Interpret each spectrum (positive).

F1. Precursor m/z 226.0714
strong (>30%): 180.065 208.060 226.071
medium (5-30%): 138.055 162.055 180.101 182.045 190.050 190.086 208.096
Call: Likely formula C10H11NO5 ([M+H]+, ion C10H12NO5+). Eluted at 0.5 min.
Peak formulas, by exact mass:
- 138.055 C7H8NO2+ (C3H4O3 lost)
- 162.055 C9H8NO2+ (CH2O2 + H2O lost)
- 180.065 C9H10NO3+ (CH2O2 lost)
- 182.045 C8H8NO4+ (C2H4O lost)
- 190.050 C10H8NO3+ (2 H2O lost)
- 208.060 C10H10NO4+ (H2O lost)
- 226.071 C10H12NO5+ (precursor)

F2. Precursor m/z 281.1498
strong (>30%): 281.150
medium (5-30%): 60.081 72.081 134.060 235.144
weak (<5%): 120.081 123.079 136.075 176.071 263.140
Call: Composition C14H21N2O4+; not identified further. Likely class: Carboxylic acids and derivatives. Eluted at 0.5 min.
Peak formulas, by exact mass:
- 60.081 C3H10N+
- 72.081 C4H10N+
- 120.081 C8H10N+ (C6H11NO4 lost)
- 134.060 C8H8NO+ (C6H13NO3 lost)
- 136.075 C8H10NO+ (C6H11NO3 lost)
- 176.071 C10H10NO2+ (C4H11NO2 lost)
- 235.144 C13H19N2O2+ (CH2O2 lost)
- 281.150 C14H21N2O4+ (precursor)
Possible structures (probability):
- C[N+](C)(C)CC(=O)NC(Cc1ccc(O)cc1)C(=O)O as [M]+ (0.30)
- Val-Tyr, CC(C)C(N)C(=O)NC(Cc1ccc(O)cc1)C(=O)O as [M+H]+ (0.09)
- other (0.61)

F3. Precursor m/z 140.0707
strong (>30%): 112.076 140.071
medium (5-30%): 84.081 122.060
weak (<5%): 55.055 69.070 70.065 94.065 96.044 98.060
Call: Composition C7H10NO2+; not identified further. Eluted at 0.5 min.
Peak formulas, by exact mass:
- 55.055 C4H7+ (C3H3NO2 lost)
- 69.070 C5H9+ (C2HNO2 lost)
- 70.065 C4H8N+ (C3H2O2 lost)
- 84.081 C5H10N+ (C2O2 lost)
- 94.065 C6H8N+ (CH2O2 lost)
- 96.044 C5H6NO+ (C2H4O lost)
- 98.060 C5H8NO+ (C2H2O lost)
- 112.076 C6H10NO+ (CO lost)
- 122.060 C7H8NO+ (H2O lost)
- 140.071 C7H10NO2+ (precursor)

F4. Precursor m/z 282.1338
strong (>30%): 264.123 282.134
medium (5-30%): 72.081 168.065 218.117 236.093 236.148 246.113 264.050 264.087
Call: Composition C14H20NO5+; not identified further. Eluted at 0.6 min.
Peak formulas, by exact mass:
- 72.081 C4H10N+
- 168.065 C8H10NO3+ (C6H10O2 lost)
- 218.117 C13H16NO2+ (CH2O2 + H2O lost)
- 236.093 C12H14NO4+ (C2H6O lost)
- 246.113 C14H16NO3+ (2 H2O lost)
- 264.123 C14H18NO4+ (H2O lost)
- 282.134 C14H20NO5+ (precursor)

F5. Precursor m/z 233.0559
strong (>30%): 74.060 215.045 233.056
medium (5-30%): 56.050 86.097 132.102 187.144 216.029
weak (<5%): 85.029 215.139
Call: Tentative composition C11H9N2O4+. Eluted at 0.6 min.
Peak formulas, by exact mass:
- 215.045 C11H7N2O3+ (H2O lost)
- 216.029 C11H6NO4+ (NH3 lost)
- 233.056 C11H9N2O4+ (precursor)

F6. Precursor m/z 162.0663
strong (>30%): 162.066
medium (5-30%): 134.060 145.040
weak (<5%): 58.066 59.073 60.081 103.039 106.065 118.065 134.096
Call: Likely formula C8H7N3O ([M+H]+, ion C8H8N3O+). Eluted at 0.7 min.
Peak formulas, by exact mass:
- 106.065 C7H8N+ (CN2O lost)
- 145.040 C8H5N2O+ (NH3 lost)
- 162.066 C8H8N3O+ (precursor)
Possible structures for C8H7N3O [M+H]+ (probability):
- 2-Amino-3H-quinazolin-4-one, Nc1nc2ccccc2c(=O)[nH]1 (0.36)
- other (0.64)

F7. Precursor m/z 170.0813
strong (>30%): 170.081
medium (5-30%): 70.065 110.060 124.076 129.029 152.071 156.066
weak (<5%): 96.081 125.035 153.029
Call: Composition C8H12NO3+; not identified further. Eluted at 0.7 min.
Peak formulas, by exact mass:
- 70.065 C4H8N+ (C4H4O3 lost)
- 96.081 C6H10N+ (C2H2O3 lost)
- 110.060 C6H8NO+ (C2H4O2 lost)
- 124.076 C7H10NO+ (CH2O2 lost)
- 152.071 C8H10NO2+ (H2O lost)
- 156.066 C7H10NO3+ (CH2 lost)
- 170.081 C8H12NO3+ (precursor)

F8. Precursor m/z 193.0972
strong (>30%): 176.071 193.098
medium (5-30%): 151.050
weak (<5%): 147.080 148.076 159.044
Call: Composition C10H13N2O2+; not identified further. Eluted at 0.7 min.
Peak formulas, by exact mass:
- 151.050 C7H7N2O2+ (C3H6 lost)
- 176.071 C10H10NO2+ (NH3 lost)
- 193.098 C10H13N2O2+ (precursor)

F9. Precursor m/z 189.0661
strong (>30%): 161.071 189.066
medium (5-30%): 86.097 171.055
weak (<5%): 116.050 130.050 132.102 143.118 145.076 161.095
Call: Likely formula C10H8N2O2 ([M+H]+, ion C10H9N2O2+). Eluted at 0.7 min.
Peak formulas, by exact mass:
- 161.071 C9H9N2O+ (CO lost)
- 171.055 C10H7N2O+ (H2O lost)
- 189.066 C10H9N2O2+ (precursor)

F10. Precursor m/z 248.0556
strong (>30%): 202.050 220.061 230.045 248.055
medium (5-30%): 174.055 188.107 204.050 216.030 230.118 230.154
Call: Likely formula C12H9NO5 ([M+H]+, ion C12H10NO5+). Eluted at 0.7 min.
Peak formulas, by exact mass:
- 174.055 C10H8NO2+ (C2H2O3 lost)
- 202.050 C11H8NO3+ (CH2O2 lost)
- 216.030 C11H6NO4+ (CH4O lost)
- 220.061 C11H10NO4+ (CO lost)
- 230.045 C12H8NO4+ (H2O lost)
- 248.055 C12H10NO5+ (precursor)

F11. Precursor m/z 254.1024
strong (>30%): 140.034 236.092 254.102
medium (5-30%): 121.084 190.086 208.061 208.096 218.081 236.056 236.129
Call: Likely formula C12H15NO5 ([M+H]+, ion C12H16NO5+). Eluted at 0.9 min.
Peak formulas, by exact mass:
- 140.034 C6H6NO3+ (C6H10O2 lost)
- 190.086 C11H12NO2+ (CH2O2 + H2O lost)
- 208.061 C10H10NO4+ (C2H6O lost)
- 208.096 C11H14NO3+ (CH2O2 lost)
- 218.081 C12H12NO3+ (2 H2O lost)
- 236.092 C12H14NO4+ (H2O lost)
- 254.102 C12H16NO5+ (precursor)

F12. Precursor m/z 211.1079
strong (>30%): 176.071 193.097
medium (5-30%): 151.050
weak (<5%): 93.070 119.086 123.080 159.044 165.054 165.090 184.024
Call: Composition C10H15N2O3+; not identified further. Eluted at 0.9 min.
Peak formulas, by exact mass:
- 151.050 C7H7N2O2+ (C3H8O lost)
- 176.071 C10H10NO2+ (H2O + NH3 lost)
- 193.097 C10H13N2O2+ (H2O lost)

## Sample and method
Source given for the study: environmental samples
Mass spectrometer: Q Exactive
Run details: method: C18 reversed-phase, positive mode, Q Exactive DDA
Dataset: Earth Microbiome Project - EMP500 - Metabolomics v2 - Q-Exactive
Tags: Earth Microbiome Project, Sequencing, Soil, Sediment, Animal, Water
